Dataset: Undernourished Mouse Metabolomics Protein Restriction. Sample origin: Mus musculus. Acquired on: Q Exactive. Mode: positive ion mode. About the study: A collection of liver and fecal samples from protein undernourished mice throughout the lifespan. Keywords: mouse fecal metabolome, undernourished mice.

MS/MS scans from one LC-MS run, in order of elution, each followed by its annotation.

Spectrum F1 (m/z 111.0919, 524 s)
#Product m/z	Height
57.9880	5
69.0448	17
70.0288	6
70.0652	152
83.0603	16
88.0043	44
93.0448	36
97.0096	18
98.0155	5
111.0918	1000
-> Composition C6H11N2+; not identified further. Estimated probability 1.00.
Fragment ions: 111.0918 C6H11N2+ (precursor) | 83.0603 C4H7N2+ | 70.0652 C4H8N+ | 69.0448 C3H5N2+

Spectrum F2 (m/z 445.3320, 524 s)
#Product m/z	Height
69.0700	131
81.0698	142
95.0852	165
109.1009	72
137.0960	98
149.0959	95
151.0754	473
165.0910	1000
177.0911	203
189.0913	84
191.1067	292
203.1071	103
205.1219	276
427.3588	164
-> Composition C28H45O4+; not identified further. Class: Prenol lipids. Estimated probability 1.00.
Fragment ions: 205.1219 C13H17O2+ | 203.1071 C13H15O2+ | 191.1067 C12H15O2+ | 189.0913 C12H13O2+ | 177.0911 C11H13O2+ | 165.0910 C10H13O2+ | 151.0754 C9H11O2+ | 149.0959 C10H13O+ | 137.0960 C9H13O+ | 109.1009 C8H13+ | 95.0852 C7H11+ | 81.0698 C6H9+ | 69.0700 C5H9+

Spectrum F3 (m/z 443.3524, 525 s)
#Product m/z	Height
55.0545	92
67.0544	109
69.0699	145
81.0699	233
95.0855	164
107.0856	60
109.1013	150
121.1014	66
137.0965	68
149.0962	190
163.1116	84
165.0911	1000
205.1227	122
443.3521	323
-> Composition C29H47O3+; not identified further. Class: Prenol lipids. Estimated probability 1.00.
Fragment ions: 443.3521 C29H47O3+ (precursor) | 205.1227 C13H17O2+ | 165.0911 C10H13O2+ | 163.1116 C11H15O+ | 149.0962 C10H13O+ | 137.0965 C9H13O+ | 121.1014 C9H13+ | 109.1013 C8H13+ | 107.0856 C8H11+ | 95.0855 C7H11+ | 81.0699 C6H9+ | 69.0699 C5H9+ | 67.0544 C5H7+ | 55.0545 C4H7+

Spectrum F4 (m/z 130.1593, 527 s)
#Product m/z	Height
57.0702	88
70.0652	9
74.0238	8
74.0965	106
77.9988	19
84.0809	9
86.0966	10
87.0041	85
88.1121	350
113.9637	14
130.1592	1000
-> Composition C8H20N+; not identified further. Class: Organonitrogen compounds. Estimated probability 1.00.
Fragment ions: 130.1592 C8H20N+ (precursor) | 88.1121 C5H14N+ | 74.0965 C4H12N+ | 57.0702 C4H9+

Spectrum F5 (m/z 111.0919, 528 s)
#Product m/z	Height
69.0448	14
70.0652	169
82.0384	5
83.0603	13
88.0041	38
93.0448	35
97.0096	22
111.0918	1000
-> Composition C6H11N2+; not identified further. Estimated probability 1.00.
Fragment ions: 111.0918 C6H11N2+ (precursor) | 83.0603 C4H7N2+ | 70.0652 C4H8N+ | 69.0448 C3H5N2+

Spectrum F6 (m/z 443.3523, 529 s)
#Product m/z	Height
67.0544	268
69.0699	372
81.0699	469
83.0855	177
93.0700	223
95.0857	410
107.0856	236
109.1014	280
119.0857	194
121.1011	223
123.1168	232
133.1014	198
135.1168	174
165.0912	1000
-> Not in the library, but it fragments like ergocalciferol (C=C1CCC(O)CC1=CC=C1CCCC2(C)C1CCC2C(C)C=CC(C)C(C)C) offset by +46.0055 = +CH2O2. Likely C29H46O3, observed as [M+H]+. The formula is firmer than the structure.
Fragment ions: 165.0912 C10H13O2+ | 135.1168 C10H15+ | 133.1014 C10H13+ | 123.1168 C9H15+ | 121.1011 C9H13+ | 119.0857 C9H11+ | 109.1014 C8H13+ | 107.0856 C8H11+ | 95.0857 C7H11+ | 93.0700 C7H9+ | 83.0855 C6H11+ | 81.0699 C6H9+ | 69.0699 C5H9+ | 67.0544 C5H7+

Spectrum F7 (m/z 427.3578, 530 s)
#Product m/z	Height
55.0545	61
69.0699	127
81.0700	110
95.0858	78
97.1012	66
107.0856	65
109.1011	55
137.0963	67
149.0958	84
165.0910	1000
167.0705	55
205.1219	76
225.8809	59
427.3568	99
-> Composition C29H47O2+; not identified further. Class: Prenol lipids. Estimated probability 1.00.
Fragment ions: 427.3568 C29H47O2+ (precursor) | 205.1219 C13H17O2+ | 165.0910 C10H13O2+ | 149.0958 C10H13O+ | 137.0963 C9H13O+ | 109.1011 C8H13+ | 107.0856 C8H11+ | 97.1012 C7H13+ | 95.0858 C7H11+ | 81.0700 C6H9+ | 69.0699 C5H9+ | 55.0545 C4H7+
Structure candidates for C29H46O2 [M+H]+, most likely first: CC(C)=CCCC(C)=CCCC(C)CCCC1(C)CCc2c(C)c(O)c(C)c(C)c2O1 (0.46) | CC(C)=CCCC(C)=CCCC(C)=CCCC(C)CCc1c(C)c(O)c(C)c(C)c1O (0.06) | not listed (0.48)

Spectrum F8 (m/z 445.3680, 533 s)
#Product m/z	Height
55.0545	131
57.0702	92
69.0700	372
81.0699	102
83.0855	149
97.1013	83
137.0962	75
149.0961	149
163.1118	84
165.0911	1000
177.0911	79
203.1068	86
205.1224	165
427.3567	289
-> Composition C29H49O3+; not identified further. Class: Prenol lipids. Estimated probability 1.00.
Fragment ions: 427.3567 C29H47O2+ | 205.1224 C13H17O2+ | 203.1068 C13H15O2+ | 177.0911 C11H13O2+ | 165.0911 C10H13O2+ | 163.1118 C11H15O+ | 149.0961 C10H13O+ | 137.0962 C9H13O+ | 97.1013 C7H13+ | 83.0855 C6H11+ | 81.0699 C6H9+ | 69.0700 C5H9+ | 57.0702 C4H9+ | 55.0545 C4H7+

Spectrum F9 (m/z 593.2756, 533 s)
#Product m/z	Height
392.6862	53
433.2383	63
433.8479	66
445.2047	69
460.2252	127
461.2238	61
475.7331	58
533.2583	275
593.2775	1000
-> Not annotated.

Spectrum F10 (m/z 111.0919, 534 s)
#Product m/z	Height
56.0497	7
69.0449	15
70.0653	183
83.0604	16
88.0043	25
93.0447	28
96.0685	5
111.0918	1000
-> Composition C6H11N2+; not identified further. Estimated probability 1.00.
Fragment ions: 111.0918 C6H11N2+ (precursor) | 83.0604 C4H7N2+ | 70.0653 C4H8N+ | 69.0449 C3H5N2+

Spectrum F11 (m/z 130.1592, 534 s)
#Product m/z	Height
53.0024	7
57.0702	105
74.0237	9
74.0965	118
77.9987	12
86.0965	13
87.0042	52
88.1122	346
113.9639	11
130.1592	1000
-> Composition C8H20N+; not identified further. Class: Organonitrogen compounds. Estimated probability 1.00.
Fragment ions: 130.1592 C8H20N+ (precursor) | 88.1122 C5H14N+ | 74.0965 C4H12N+ | 57.0702 C4H9+

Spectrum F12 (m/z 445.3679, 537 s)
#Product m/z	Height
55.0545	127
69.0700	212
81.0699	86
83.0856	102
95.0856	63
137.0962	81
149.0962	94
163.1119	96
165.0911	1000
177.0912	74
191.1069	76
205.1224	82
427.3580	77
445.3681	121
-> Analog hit: alpha-TOCHOPHERYL ACETATE | CC(=O)Oc1c(C)c(C)c2c(c1C)CCC(C)(CCCC(C)CCCC(C)CCCC(C)C)O2 | [M+H]+ | delta -28.0313 | -C2H4. Formula C29H48O3, [M+H]+. The link is tentative.
Fragment ions: 445.3681 C29H49O3+ (precursor) | 165.0911 C10H13O2+ | 149.0962 C10H13O+ | 137.0962 C9H13O+ | 95.0856 C7H11+ | 83.0856 C6H11+ | 81.0699 C6H9+ | 69.0700 C5H9+ | 55.0545 C4H7+

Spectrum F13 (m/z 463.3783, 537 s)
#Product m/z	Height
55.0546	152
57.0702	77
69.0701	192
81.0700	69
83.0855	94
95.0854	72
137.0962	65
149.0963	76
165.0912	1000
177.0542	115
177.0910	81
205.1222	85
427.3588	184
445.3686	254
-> Composition C29H51O4+; not identified further. Class: Prenol lipids. Estimated probability 1.00.
Fragment ions: 445.3686 C29H49O3+ | 427.3588 C29H47O2+ | 205.1222 C13H17O2+ | 177.0910 C11H13O2+ | 177.0542 C10H9O3+ | 165.0912 C10H13O2+ | 149.0963 C10H13O+ | 137.0962 C9H13O+ | 95.0854 C7H11+ | 83.0855 C6H11+ | 81.0700 C6H9+ | 69.0701 C5H9+ | 57.0702 C4H9+ | 55.0546 C4H7+

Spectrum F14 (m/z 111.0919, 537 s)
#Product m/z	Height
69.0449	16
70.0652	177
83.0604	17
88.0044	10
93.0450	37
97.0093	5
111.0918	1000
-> Composition C6H11N2+; not identified further. Estimated probability 1.00.
Fragment ions: 111.0918 C6H11N2+ (precursor) | 83.0604 C4H7N2+ | 70.0652 C4H8N+ | 69.0449 C3H5N2+

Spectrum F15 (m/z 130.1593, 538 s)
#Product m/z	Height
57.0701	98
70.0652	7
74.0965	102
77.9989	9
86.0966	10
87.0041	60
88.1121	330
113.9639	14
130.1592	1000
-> Composition C8H20N+; not identified further. Class: Organonitrogen compounds. Estimated probability 1.00.
Fragment ions: 130.1592 C8H20N+ (precursor) | 88.1121 C5H14N+ | 74.0965 C4H12N+ | 57.0701 C4H9+

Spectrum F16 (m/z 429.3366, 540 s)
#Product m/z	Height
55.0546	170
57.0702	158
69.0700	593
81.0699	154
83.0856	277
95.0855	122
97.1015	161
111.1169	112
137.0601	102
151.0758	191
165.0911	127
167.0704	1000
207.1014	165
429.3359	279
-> Composition C28H45O3+; not identified further. Class: Prenol lipids. Estimated probability 0.99.
Fragment ions: 429.3359 C28H45O3+ (precursor) | 207.1014 C12H15O3+ | 167.0704 C9H11O3+ | 165.0911 C10H13O2+ | 151.0758 C9H11O2+ | 137.0601 C8H9O2+ | 111.1169 C8H15+ | 97.1015 C7H13+ | 95.0855 C7H11+ | 83.0856 C6H11+ | 81.0699 C6H9+ | 69.0700 C5H9+ | 57.0702 C4H9+ | 55.0546 C4H7+

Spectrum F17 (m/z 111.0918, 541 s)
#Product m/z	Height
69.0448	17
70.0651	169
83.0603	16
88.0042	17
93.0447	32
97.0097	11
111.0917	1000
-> Composition C6H11N2+; not identified further. Estimated probability 1.00.
Fragment ions: 111.0917 C6H11N2+ (precursor) | 83.0603 C4H7N2+ | 70.0651 C4H8N+ | 69.0448 C3H5N2+

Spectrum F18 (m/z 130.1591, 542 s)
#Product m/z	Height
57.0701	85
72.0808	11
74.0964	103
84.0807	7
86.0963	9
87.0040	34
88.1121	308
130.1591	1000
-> Composition C8H20N+; not identified further. Class: Organonitrogen compounds. Estimated probability 1.00.
Fragment ions: 130.1591 C8H20N+ (precursor) | 88.1121 C5H14N+ | 74.0964 C4H12N+ | 57.0701 C4H9+

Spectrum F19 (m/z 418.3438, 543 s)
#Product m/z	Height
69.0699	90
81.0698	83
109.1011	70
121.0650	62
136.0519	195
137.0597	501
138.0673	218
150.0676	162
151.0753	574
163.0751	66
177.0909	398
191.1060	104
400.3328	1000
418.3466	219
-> Formula C25H43N3O2 ([M+H]+), rings plus double bonds: 6. No structure assigned.
Fragment ions: 418.3466 C25H44N3O2+ (precursor) | 400.3328 C25H42N3O+ | 177.0909 C11H13O2+ | 163.0751 C10H11O2+ | 151.0753 C9H11O2+ | 138.0673 C6H8N3O+ | 137.0597 C8H9O2+ | 121.0650 C8H9O+ | 109.1011 C8H13+ | 81.0698 C6H9+ | 69.0699 C5H9+

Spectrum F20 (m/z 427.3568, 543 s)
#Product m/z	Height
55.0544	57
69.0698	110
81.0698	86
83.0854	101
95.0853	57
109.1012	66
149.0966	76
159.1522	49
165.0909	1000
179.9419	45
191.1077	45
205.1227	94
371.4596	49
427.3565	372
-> Composition C29H47O2+; not identified further. Class: Prenol lipids. Estimated probability 1.00.
Fragment ions: 427.3565 C29H47O2+ (precursor) | 205.1227 C13H17O2+ | 191.1077 C12H15O2+ | 165.0909 C10H13O2+ | 149.0966 C10H13O+ | 109.1012 C8H13+ | 95.0853 C7H11+ | 83.0854 C6H11+ | 81.0698 C6H9+ | 69.0698 C5H9+ | 55.0544 C4H7+
Structure candidates for C29H46O2 [M+H]+, most likely first: CC(C)=CCCC(C)=CCCC(C)CCCC1(C)CCc2c(C)c(O)c(C)c(C)c2O1 (0.46) | CC(C)=CCCC(C)=CCCC(C)=CCCC(C)CCc1c(C)c(O)c(C)c(C)c1O (0.06) | not listed (0.48)

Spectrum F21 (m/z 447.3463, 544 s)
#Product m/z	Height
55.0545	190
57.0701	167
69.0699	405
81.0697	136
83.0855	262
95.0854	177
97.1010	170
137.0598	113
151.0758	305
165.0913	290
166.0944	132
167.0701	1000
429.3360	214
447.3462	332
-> Composition C28H47O4+; not identified further. Estimated probability 0.91.
Fragment ions: 447.3462 C28H47O4+ (precursor) | 429.3360 C28H45O3+ | 167.0701 C9H11O3+ | 165.0913 C10H13O2+ | 151.0758 C9H11O2+ | 137.0598 C8H9O2+ | 97.1010 C7H13+ | 95.0854 C7H11+ | 83.0855 C6H11+ | 81.0697 C6H9+ | 69.0699 C5H9+ | 57.0701 C4H9+ | 55.0545 C4H7+

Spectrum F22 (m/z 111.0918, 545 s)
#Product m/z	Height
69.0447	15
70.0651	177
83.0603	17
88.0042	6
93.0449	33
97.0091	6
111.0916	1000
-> Composition C6H11N2+; not identified further. Estimated probability 1.00.
Fragment ions: 111.0916 C6H11N2+ (precursor) | 83.0603 C4H7N2+ | 70.0651 C4H8N+ | 69.0447 C3H5N2+

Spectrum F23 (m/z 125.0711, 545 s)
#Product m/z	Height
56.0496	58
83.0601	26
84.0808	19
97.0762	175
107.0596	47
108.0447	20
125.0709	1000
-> Ion C6H9N2O+, likely [M+H]+ of C6H8N2O; structure open. Estimated probability 0.96.
Fragment ions: 125.0709 C6H9N2O+ (precursor) | 108.0447 C6H6NO+ | 107.0596 C6H7N2+ | 97.0762 C5H9N2+ | 83.0601 C4H7N2+ | 56.0496 C3H6N+

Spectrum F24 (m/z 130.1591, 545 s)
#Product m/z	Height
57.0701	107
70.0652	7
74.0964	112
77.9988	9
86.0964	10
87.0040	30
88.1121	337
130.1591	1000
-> Composition C8H20N+; not identified further. Class: Organonitrogen compounds. Estimated probability 1.00.
Fragment ions: 130.1591 C8H20N+ (precursor) | 88.1121 C5H14N+ | 74.0964 C4H12N+ | 57.0701 C4H9+

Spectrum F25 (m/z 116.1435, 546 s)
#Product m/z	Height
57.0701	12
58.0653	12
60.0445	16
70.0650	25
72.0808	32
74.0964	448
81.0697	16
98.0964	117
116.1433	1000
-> Ion C7H18N+, likely [M+H]+ of C7H17N; structure open. Class: Organonitrogen compounds. Estimated probability 0.99.
Fragment ions: 116.1433 C7H18N+ (precursor) | 74.0964 C4H12N+ | 72.0808 C4H10N+
Structure candidates for C7H17N [M+H]+, most likely first: N,N-diethylpropan-2-amine, CCN(CC)C(C)C (0.10) | CCCN(CC)CC (0.06) | not listed (0.84)

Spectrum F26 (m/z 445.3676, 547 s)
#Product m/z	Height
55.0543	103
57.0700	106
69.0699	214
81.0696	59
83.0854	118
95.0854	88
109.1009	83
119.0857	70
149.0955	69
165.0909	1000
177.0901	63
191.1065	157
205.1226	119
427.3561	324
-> Composition C29H49O3+; not identified further. Class: Prenol lipids. Possibly formed in the source. Estimated probability 1.00.
Fragment ions: 427.3561 C29H47O2+ | 205.1226 C13H17O2+ | 191.1065 C12H15O2+ | 177.0901 C11H13O2+ | 165.0909 C10H13O2+ | 149.0955 C10H13O+ | 119.0857 C9H11+ | 109.1009 C8H13+ | 95.0854 C7H11+ | 83.0854 C6H11+ | 81.0696 C6H9+ | 69.0699 C5H9+ | 57.0700 C4H9+ | 55.0543 C4H7+

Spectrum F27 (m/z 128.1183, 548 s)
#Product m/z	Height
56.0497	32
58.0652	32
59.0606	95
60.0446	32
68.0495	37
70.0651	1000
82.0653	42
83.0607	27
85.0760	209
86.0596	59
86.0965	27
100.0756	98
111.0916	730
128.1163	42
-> Ion C6H14N3+, likely [M+H]+ of C6H13N3; structure open. Estimated probability 0.90.
Fragment ions: 111.0916 C6H11N2+ | 85.0760 C4H9N2+ | 82.0653 C5H8N+ | 70.0651 C4H8N+ | 59.0606 C2H7N2+
Structure candidates for C6H13N3 [M+H]+, most likely first: 2-(2-methyl-4,5-dihydroimidazol-1-yl)ethanamine, CC1=NCCN1CCN (0.23) | (2-methyl-1,4,5,6-tetrahydropyrimidin-6-yl)methanamine, CC1=NCCC(CN)N1 (0.06) | 2,6-dimethyl-1,4,5,6-tetrahydropyrimidin-4-amine, CC1=NC(N)CC(C)N1 (0.04) | not listed (0.67)

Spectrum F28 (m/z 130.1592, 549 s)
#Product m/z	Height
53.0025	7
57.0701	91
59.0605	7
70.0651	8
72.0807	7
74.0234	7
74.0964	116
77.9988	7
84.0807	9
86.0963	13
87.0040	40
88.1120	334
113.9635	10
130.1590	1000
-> Composition C8H20N+; not identified further. Class: Organonitrogen compounds. Estimated probability 1.00.
Fragment ions: 130.1590 C8H20N+ (precursor) | 88.1120 C5H14N+ | 74.0964 C4H12N+ | 57.0701 C4H9+

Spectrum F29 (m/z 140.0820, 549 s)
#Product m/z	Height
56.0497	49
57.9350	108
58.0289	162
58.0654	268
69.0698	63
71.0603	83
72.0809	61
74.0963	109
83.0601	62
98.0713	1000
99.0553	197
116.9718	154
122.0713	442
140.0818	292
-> Ion C6H10N3O+, likely [M+H]+ of C6H9N3O; structure open. Estimated probability 0.97.
Fragment ions: 140.0818 C6H10N3O+ (precursor) | 122.0713 C6H8N3+ | 99.0553 C4H7N2O+ | 98.0713 C4H8N3+ | 83.0601 C4H7N2+ | 72.0809 C4H10N+ | 71.0603 C3H7N2+ | 69.0698 C5H9+ | 58.0654 C3H8N+ | 58.0289 C2H4NO+ | 56.0497 C3H6N+

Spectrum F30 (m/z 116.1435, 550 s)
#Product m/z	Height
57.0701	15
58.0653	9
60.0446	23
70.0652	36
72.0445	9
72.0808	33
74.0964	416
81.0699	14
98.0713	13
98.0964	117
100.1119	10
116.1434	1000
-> Ion C7H18N+, likely [M+H]+ of C7H17N; structure open. Class: Organonitrogen compounds. Estimated probability 0.99.
Fragment ions: 116.1434 C7H18N+ (precursor) | 74.0964 C4H12N+ | 72.0808 C4H10N+
Structure candidates for C7H17N [M+H]+, most likely first: N,N-diethylpropan-2-amine, CCN(CC)C(C)C (0.10) | CCCN(CC)CC (0.06) | not listed (0.84)

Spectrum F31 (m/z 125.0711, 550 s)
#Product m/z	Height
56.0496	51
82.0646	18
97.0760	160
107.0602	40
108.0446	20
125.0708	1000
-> Ion C6H9N2O+, likely [M+H]+ of C6H8N2O; structure open. Estimated probability 0.97.
Fragment ions: 125.0708 C6H9N2O+ (precursor) | 108.0446 C6H6NO+ | 107.0602 C6H7N2+ | 97.0760 C5H9N2+ | 82.0646 C5H8N+ | 56.0496 C3H6N+

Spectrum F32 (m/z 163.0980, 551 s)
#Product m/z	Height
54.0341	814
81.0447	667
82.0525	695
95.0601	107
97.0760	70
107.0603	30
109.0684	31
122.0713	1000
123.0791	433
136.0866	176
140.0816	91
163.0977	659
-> Composition C8H11N4+; not identified further. Estimated probability 1.00.
Fragment ions: 163.0977 C8H11N4+ (precursor) | 136.0866 C7H10N3+ | 123.0791 C6H9N3+• | 122.0713 C6H8N3+ | 97.0760 C5H9N2+ | 95.0601 C5H7N2+ | 81.0447 C4H5N2+ | 54.0341 C3H4N+

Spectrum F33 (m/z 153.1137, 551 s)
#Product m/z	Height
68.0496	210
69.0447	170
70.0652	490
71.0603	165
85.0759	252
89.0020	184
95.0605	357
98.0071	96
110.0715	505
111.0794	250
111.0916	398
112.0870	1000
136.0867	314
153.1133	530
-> Composition C7H13N4+; not identified further. Estimated probability 1.00.
Fragment ions: 153.1133 C7H13N4+ (precursor) | 136.0867 C7H10N3+ | 112.0870 C5H10N3+ | 111.0916 C6H11N2+ | 110.0715 C5H8N3+ | 95.0605 C5H7N2+ | 85.0759 C4H9N2+ | 71.0603 C3H7N2+ | 70.0652 C4H8N+ | 69.0447 C3H5N2+ | 68.0496 C4H6N+
